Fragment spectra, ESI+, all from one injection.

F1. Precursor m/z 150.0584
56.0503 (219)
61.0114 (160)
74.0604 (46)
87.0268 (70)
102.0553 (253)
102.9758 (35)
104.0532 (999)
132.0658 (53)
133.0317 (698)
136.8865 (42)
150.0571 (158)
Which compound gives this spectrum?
Methionine, C5H11NO2S, [M+H]+, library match (level 2). SMILES S(C)CCC(N)C(=O)O. RT = 1493 s Energy setting: 35.
Assigned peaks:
  56.0503 = C3H6N+ (loss of C2H6O2S)
  61.0114 = C2H5S+ (loss of C3H7NO2)
  74.0604 = C3H8NO+ (loss of C2H4OS)
  87.0268 = C4H7S+ (loss of CH5NO2)
  102.0553 = C4H8NO2+ (loss of CH4S)
  104.0532 = C4H10NS+ (loss of CH2O2)
  133.0317 = C5H9O2S+ (loss of NH3)
  150.0571 = precursor

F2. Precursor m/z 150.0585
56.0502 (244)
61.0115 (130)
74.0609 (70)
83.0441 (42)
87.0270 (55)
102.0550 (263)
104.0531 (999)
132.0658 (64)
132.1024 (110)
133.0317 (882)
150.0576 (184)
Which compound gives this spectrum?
Neutral formula C5H11NO2S ([M+H]+); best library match Methionine, SMILES CSCCC(N)C(=O)O. RT = 1516 s Energy setting: 35.
Assigned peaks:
  56.0502 = C3H6N+ (loss of C2H6O2S)
  61.0115 = C2H5S+ (loss of C3H7NO2)
  74.0609 = C3H8NO+ (loss of C2H4OS)
  87.0270 = C4H7S+ (loss of CH5NO2)
  102.0550 = C4H8NO2+ (loss of CH4S)
  104.0531 = C4H10NS+ (loss of CH2O2)
  133.0317 = C5H9O2S+ (loss of NH3)
  150.0576 = precursor

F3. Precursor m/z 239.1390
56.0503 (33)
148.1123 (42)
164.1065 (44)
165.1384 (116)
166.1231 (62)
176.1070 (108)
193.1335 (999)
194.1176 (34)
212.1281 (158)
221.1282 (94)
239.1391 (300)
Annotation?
Ion formula C12H19N2O3+; adduct and structure open. Class: Carboxylic acids and derivatives. (p = 0.98). RT = 1535 s Energy setting: 35.
Possible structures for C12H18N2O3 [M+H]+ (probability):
  O=C(O)C1C2CNCC(C2)C2CCCC(=O)N21: 4%
  2-amino-6-(2-formyl-5-methylpyrrol-1-yl)hexanoic acid, Cc1ccc(C=O)n1CCCCC(N)C(=O)O (in silico): 4%
  O=C(O)C1CC2(CN1)CC1(CCCC1)NC2=O: 3%
  not listed: 89%
Assigned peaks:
  148.1123 = C10H14N+ (loss of C2H5NO3)
  164.1065 = C10H14NO+ (loss of C2H5NO2)
  165.1384 = C10H17N2+ (loss of C2H2O3)
  166.1231 = C10H16NO+ (loss of C2H3NO2)
  176.1070 = C11H14NO+ (loss of CH5NO2)
  193.1335 = C11H17N2O+ (loss of CH2O2)
  212.1281 = C11H18NO3+ (loss of HCN)
  221.1282 = C12H17N2O2+ (loss of H2O)
  239.1391 = precursor

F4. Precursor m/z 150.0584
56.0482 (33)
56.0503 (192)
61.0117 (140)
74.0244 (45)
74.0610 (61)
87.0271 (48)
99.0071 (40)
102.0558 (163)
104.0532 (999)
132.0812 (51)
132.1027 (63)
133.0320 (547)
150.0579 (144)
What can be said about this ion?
Level 2: Methionine | C5H11NO2S | [M+H]+ | CSCCC(N)C(=O)O. RT = 1538 s Energy setting: 35.
Assigned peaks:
  56.0503 = C3H6N+ (loss of C2H6O2S)
  74.0244 = C2H4NO2+ (loss of C3H8S)
  74.0610 = C3H8NO+ (loss of C2H4OS)
  87.0271 = C4H7S+ (loss of CH5NO2)
  102.0558 = C4H8NO2+ (loss of CH4S)
  104.0532 = C4H10NS+ (loss of CH2O2)
  133.0320 = C5H9O2S+ (loss of NH3)
  150.0579 = precursor

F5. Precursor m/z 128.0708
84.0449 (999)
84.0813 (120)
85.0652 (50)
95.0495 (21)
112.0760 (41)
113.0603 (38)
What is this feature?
Ion formula C6H10NO2+; adduct and structure open. (p = 0.99). RT = 1552 s Energy setting: 35.
Assigned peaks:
  84.0449 = C4H6NO+ (loss of C2H4O)
  84.0813 = C5H10N+ (loss of CO2)
  85.0652 = C5H9O+ (loss of HNCO)

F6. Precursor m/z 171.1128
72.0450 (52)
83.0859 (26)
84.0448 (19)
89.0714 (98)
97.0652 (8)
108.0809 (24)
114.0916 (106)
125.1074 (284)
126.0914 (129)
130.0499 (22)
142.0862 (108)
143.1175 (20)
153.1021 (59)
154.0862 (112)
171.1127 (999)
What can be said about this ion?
Ion formula C8H15N2O2+; adduct and structure open. (p = 0.99). RT = 1506 s Energy setting: 35.
Assigned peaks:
  72.0450 = C3H6NO+ (loss of C5H9NO)
  83.0859 = C6H11+ (loss of C2H4N2O2)
  84.0448 = C4H6NO+ (loss of C4H9NO)
  89.0714 = C3H9N2O+ (loss of C5H6O)
  108.0809 = C7H10N+ (loss of CH5NO2)
  114.0916 = C6H12NO+ (loss of C2H3NO)
  125.1074 = C7H13N2+ (loss of CH2O2)
  126.0914 = C7H12NO+ (loss of CH3NO)
  142.0862 = C7H12NO2+ (loss of CH3N)
  143.1175 = C7H15N2O+ (loss of CO)
  153.1021 = C8H13N2O+ (loss of H2O)
  154.0862 = C8H12NO2+ (loss of NH3)
  171.1127 = precursor

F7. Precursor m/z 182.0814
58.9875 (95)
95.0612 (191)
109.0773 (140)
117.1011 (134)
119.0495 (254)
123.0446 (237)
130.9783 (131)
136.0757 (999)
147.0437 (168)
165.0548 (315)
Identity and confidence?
C9H11NO3, seen as [M+H]+; assigned to Tyrosine, NC(Cc1ccc(O)cc1)C(=O)O. Class: Carboxylic acids and derivatives. (p = 0.90). RT = 1542 s Energy setting: 35.
Possible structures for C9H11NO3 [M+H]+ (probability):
  Tyrosine, NC(Cc1ccc(O)cc1)C(=O)O: 90%
  not listed: 10%
Assigned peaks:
  119.0495 = C8H7O+ (loss of CH5NO2)
  123.0446 = C7H7O2+ (loss of C2H5NO)
  136.0757 = C8H10NO+ tyrosine immonium
  147.0437 = C9H7O2+ (loss of H2O + NH3)
  165.0548 = C9H9O3+ (loss of NH3)

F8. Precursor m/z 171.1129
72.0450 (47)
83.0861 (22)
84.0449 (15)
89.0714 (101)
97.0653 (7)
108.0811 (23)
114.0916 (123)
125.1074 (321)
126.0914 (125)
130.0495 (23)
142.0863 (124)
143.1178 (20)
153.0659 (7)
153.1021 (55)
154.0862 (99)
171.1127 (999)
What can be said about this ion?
Ion formula C8H15N2O2+; adduct and structure open. (p = 0.99). RT = 1529 s Energy setting: 35.
Assigned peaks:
  72.0450 = C3H6NO+ (loss of C5H9NO)
  83.0861 = C6H11+ (loss of C2H4N2O2)
  84.0449 = C4H6NO+ (loss of C4H9NO)
  89.0714 = C3H9N2O+ (loss of C5H6O)
  108.0811 = C7H10N+ (loss of CH5NO2)
  114.0916 = C6H12NO+ (loss of C2H3NO)
  125.1074 = C7H13N2+ (loss of CH2O2)
  126.0914 = C7H12NO+ (loss of CH3NO)
  142.0863 = C7H12NO2+ (loss of CH3N)
  143.1178 = C7H15N2O+ (loss of CO)
  153.1021 = C8H13N2O+ (loss of H2O)
  154.0862 = C8H12NO2+ (loss of NH3)
  171.1127 = precursor

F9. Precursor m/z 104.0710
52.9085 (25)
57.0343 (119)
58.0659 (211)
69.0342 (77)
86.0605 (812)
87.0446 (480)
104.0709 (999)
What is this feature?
Ion C4H10NO2+, likely [M+H]+ of C4H9NO2; structure open. (p = 0.92). RT = 1496 s Energy setting: 35.
Possible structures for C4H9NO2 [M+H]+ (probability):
  gamma-Aminobutyric acid, NCCCC(=O)O: 36%
  not listed: 64%
Assigned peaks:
  57.0343 = C3H5O+ (loss of CH5NO)
  58.0659 = C3H8N+ (loss of CH2O2)
  69.0342 = C4H5O+ (loss of H2O + NH3)
  86.0605 = C4H8NO+ (loss of H2O)
  87.0446 = C4H7O2+ (loss of NH3)
  104.0709 = precursor

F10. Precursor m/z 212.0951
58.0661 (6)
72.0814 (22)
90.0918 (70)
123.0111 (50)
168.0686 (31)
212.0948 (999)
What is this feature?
Ion formula C7H18NO4S+; adduct and structure open. Class: Organic sulfonic acids and derivatives. (p = 1.00). RT = 1539 s Energy setting: 35.
Assigned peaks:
  58.0661 = C3H8N+
  72.0814 = C4H10N+
  90.0918 = C4H12NO+
  123.0111 = C3H7O3S+ (loss of C4H11NO)
  168.0686 = C5H14NO3S+ (loss of C2H4O)
  212.0948 = precursor

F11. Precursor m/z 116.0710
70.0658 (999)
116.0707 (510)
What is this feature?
Ion formula C5H10NO2+; adduct and structure open. Class: Carboxylic acids and derivatives. Possibly formed in the source. (p = 1.00). RT = 1522 s Energy setting: 35.
Assigned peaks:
  70.0658 = C4H8N+ (loss of CH2O2)
  116.0707 = precursor

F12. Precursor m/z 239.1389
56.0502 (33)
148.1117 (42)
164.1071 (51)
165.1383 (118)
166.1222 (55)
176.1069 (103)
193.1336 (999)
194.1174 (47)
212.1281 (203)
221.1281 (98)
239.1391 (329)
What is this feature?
Ion formula C12H19N2O3+; adduct and structure open. Class: Carboxylic acids and derivatives. (p = 0.98). RT = 1506 s Energy setting: 35.
Possible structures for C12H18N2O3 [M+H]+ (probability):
  O=C(O)C1C2CNCC(C2)C2CCCC(=O)N21: 4%
  2-amino-6-(2-formyl-5-methylpyrrol-1-yl)hexanoic acid, Cc1ccc(C=O)n1CCCCC(N)C(=O)O (in silico): 4%
  O=C(O)C1CC2(CN1)CC1(CCCC1)NC2=O: 3%
  not listed: 89%
Assigned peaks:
  148.1117 = C10H14N+ (loss of C2H5NO3)
  164.1071 = C10H14NO+ (loss of C2H5NO2)
  165.1383 = C10H17N2+ (loss of C2H2O3)
  166.1222 = C10H16NO+ (loss of C2H3NO2)
  176.1069 = C11H14NO+ (loss of CH5NO2)
  193.1336 = C11H17N2O+ (loss of CH2O2)
  194.1174 = C11H16NO2+ (loss of CH3NO)
  212.1281 = C11H18NO3+ (loss of HCN)
  221.1281 = C12H17N2O2+ (loss of H2O)
  239.1391 = precursor

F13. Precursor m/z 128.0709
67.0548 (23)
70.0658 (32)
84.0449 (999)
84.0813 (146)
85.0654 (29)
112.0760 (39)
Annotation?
Ion formula C6H10NO2+; adduct and structure open. (p = 0.99). RT = 1513 s Energy setting: 35.
Assigned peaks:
  84.0449 = C4H6NO+ (loss of C2H4O)
  84.0813 = C5H10N+ (loss of CO2)

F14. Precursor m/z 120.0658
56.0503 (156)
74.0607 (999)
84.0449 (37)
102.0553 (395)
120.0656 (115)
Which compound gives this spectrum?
Ion C4H10NO3+, likely [M+H]+ of C4H9NO3; structure open. Class: Carboxylic acids and derivatives. (p = 1.00). RT = 1503 s Energy setting: 35.
Assigned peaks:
  56.0503 = C3H6N+ (loss of CH2O2 + H2O)
  74.0607 = C3H8NO+ (loss of CH2O2)
  102.0553 = C4H8NO2+ (loss of H2O)
  120.0656 = precursor

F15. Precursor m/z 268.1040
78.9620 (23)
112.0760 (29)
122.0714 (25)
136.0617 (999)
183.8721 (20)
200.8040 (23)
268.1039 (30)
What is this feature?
Ion formula C10H14N5O4+; adduct and structure open. (p = 1.00). RT = 1483 s Energy setting: 35.
Assigned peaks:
  136.0617 = C5H6N5+
  268.1039 = precursor

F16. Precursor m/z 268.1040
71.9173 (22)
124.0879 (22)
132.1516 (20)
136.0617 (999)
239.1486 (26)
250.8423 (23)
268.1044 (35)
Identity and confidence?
Ion formula probably C10H14N5O4+. (p = 0.82). RT = 1529 s Energy setting: 35.
Possible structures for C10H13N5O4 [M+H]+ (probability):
  2-(hydroxymethyl)-5-(2-imino-1H-purin-9-yl)oxolane-3,4-diol, N=c1nc2c(c[nH]1)ncn2C1OC(CO)C(O)C1O: 11%
  Adenosine, Nc1ncnc2c1ncn2C1OC(CO)C(O)C1O: 6%
  Nc1nncc2c1ncn2C1OC(CO)C(O)C1O: 4%
  2-(6-aminopurin-9-yl)-5-methoxyoxolane-3,4-diol, COC1OC(n2cnc3c(N)ncnc32)C(O)C1O: 3%
  not listed: 76%
Assigned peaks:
  136.0617 = C5H6N5+
  268.1044 = precursor

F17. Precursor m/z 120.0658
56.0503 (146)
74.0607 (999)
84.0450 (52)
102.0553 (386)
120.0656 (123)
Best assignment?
Ion C4H10NO3+, likely [M+H]+ of C4H9NO3; structure open. Class: Carboxylic acids and derivatives. (p = 1.00). RT = 1525 s Energy setting: 35.
Assigned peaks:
  56.0503 = C3H6N+ (loss of CH2O2 + H2O)
  74.0607 = C3H8NO+ (loss of CH2O2)
  84.0450 = C4H6NO+ (loss of 2 H2O)
  102.0553 = C4H8NO2+ (loss of H2O)
  120.0656 = precursor

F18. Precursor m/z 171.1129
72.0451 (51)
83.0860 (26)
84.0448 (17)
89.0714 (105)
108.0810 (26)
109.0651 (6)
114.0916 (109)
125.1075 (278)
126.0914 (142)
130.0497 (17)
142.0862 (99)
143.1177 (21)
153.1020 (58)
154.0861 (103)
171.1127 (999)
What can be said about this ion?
Ion formula C8H15N2O2+; adduct and structure open. (p = 0.99). RT = 1483 s Energy setting: 35.
Assigned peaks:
  72.0451 = C3H6NO+ (loss of C5H9NO)
  83.0860 = C6H11+ (loss of C2H4N2O2)
  84.0448 = C4H6NO+ (loss of C4H9NO)
  89.0714 = C3H9N2O+ (loss of C5H6O)
  108.0810 = C7H10N+ (loss of CH5NO2)
  114.0916 = C6H12NO+ (loss of C2H3NO)
  125.1075 = C7H13N2+ (loss of CH2O2)
  126.0914 = C7H12NO+ (loss of CH3NO)
  142.0862 = C7H12NO2+ (loss of CH3N)
  143.1177 = C7H15N2O+ (loss of CO)
  153.1020 = C8H13N2O+ (loss of H2O)
  154.0861 = C8H12NO2+ (loss of NH3)
  171.1127 = precursor

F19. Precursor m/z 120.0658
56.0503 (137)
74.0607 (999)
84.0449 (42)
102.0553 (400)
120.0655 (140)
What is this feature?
Ion C4H10NO3+, likely [M+H]+ of C4H9NO3; structure open. Class: Carboxylic acids and derivatives. (p = 1.00). RT = 1548 s Energy setting: 35.
Assigned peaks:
  56.0503 = C3H6N+ (loss of CH2O2 + H2O)
  74.0607 = C3H8NO+ (loss of CH2O2)
  84.0449 = C4H6NO+ (loss of 2 H2O)
  102.0553 = C4H8NO2+ (loss of H2O)
  120.0655 = precursor

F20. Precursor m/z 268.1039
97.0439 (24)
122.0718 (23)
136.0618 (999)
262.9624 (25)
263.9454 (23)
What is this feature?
Ion formula C10H14N5O4+; adduct and structure open. (p = 0.98). RT = 1506 s Energy setting: 35.
Possible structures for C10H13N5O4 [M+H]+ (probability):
  Adenosine, Nc1ncnc2c1ncn2C1OC(CO)C(O)C1O: 26%
  2-(hydroxymethyl)-5-(2-imino-1H-purin-9-yl)oxolane-3,4-diol, N=c1nc2c(c[nH]1)ncn2C1OC(CO)C(O)C1O: 6%
  not listed: 68%
Assigned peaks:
  136.0618 = C5H6N5+

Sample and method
Species: Saccharomyces cerevisiae
Mass spectrometer: Thermo Q Exactive Orbitrap
Medium: yeast Synthetic Complete Medium
Extract: 80% methanol
Genotype: histone H3 H113N mutant
Material: yeast cells
Dataset: A pathogenic role for histone H3 copper reductase activity in a yeast model of Friedreich’s Ataxia
Repository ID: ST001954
